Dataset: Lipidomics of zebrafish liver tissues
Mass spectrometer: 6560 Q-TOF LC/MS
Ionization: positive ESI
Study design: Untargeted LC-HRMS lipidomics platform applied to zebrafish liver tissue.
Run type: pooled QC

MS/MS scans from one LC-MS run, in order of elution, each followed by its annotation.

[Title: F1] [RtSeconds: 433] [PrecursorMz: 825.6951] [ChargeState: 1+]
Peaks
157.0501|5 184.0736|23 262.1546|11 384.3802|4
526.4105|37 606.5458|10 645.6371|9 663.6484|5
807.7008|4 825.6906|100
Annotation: No annotation.

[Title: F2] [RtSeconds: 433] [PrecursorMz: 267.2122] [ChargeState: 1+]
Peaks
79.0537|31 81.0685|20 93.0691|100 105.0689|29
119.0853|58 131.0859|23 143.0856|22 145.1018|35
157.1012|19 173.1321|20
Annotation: Ion formula C20H27+; adduct and structure open.
Assigned peaks: 79.0537 C6H7+; 93.0691 C7H9+; 105.0689 C8H9+; 119.0853 C9H11+; 131.0859 C10H11+; 143.0856 C11H11+; 145.1018 C11H13+; 157.1012 C12H13+; 173.1321 C13H17+ loss of C7H10

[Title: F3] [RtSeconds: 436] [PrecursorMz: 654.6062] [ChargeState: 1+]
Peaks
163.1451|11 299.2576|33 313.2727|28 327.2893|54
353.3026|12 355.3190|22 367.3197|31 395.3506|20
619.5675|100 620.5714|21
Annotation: Lipid: DG 37:1 (C40H76O5, [M+NH4]+). Only the total of carbons and double bonds is known.
Assigned peaks: 299.2576 C18H35O3+; 313.2727 C19H37O3+; 327.2893 C20H39O3+; 353.3026 C22H41O3+; 355.3190 C22H43O3+; 367.3197 C23H43O3+; 395.3506 C25H47O3+; 619.5675 C40H75O4+ loss of H2O + NH3

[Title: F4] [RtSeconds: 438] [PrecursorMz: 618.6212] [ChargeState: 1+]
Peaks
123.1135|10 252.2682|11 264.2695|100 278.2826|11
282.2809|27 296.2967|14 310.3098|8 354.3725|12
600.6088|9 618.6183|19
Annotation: [M+H-H2O]+ of Cer 18:1;O2/23:0, C41H81NO3 (rule-based lipid annotation).
Assigned peaks: 252.2682 C17H34N+; 264.2695 C18H34N+; 278.2826 C19H36N+; 310.3098 C20H40NO+; 354.3725 C23H48NO+; 600.6088 C41H78NO+ loss of H2O; 618.6183 C41H80NO2+ (precursor)

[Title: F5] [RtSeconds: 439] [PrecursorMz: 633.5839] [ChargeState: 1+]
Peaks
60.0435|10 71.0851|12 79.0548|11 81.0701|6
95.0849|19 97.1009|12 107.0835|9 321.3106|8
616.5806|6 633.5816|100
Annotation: Ion formula C41H77O4+; adduct and structure open.
Assigned peaks: 71.0851 C5H11+; 79.0548 C6H7+; 81.0701 C6H9+; 95.0849 C7H11+; 97.1009 C7H13+; 616.5806 C41H76O3+•; 633.5816 C41H77O4+ (precursor)

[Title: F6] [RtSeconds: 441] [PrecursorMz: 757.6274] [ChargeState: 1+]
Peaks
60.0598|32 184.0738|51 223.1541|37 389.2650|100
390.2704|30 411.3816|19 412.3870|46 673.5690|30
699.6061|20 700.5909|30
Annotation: Fragments are those of a sphingomyelin. Mass fits SM 38:2;O2, C43H85N2O6P, as [M+H]+.
Assigned peaks: 184.0738 C5H15NO4P+; 411.3816 C26H51O3+; 699.6061 C42H84O5P+ loss of CH2N2O

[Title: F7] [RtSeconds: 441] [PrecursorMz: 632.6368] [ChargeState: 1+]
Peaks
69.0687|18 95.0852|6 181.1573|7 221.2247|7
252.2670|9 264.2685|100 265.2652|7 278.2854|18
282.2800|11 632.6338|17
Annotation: Fragments are those of a ceramide. Mass fits Cer 18:1;O2/24:0, C42H83NO3, as [M+H-H2O]+. Double-bond positions are not determined.
Assigned peaks: 69.0687 C5H9+; 95.0852 C7H11+; 181.1573 C12H21O+; 221.2247 C16H29+; 252.2670 C17H34N+; 264.2685 C18H34N+; 278.2854 C19H36N+; 282.2800 C18H36NO+; 632.6338 C42H82NO2+ (precursor)

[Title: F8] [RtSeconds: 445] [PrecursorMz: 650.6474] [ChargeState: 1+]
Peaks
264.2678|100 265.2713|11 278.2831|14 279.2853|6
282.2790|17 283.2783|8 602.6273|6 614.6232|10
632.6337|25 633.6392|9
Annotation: [M+H]+ of Cer 18:1;O2/24:0, C42H83NO3 (rule-based lipid annotation).
Assigned peaks: 264.2678 C18H34N+; 278.2831 C19H36N+; 282.2790 C18H36NO+; 614.6232 C42H80NO+ loss of 2 H2O; 632.6337 C42H82NO2+ loss of H2O
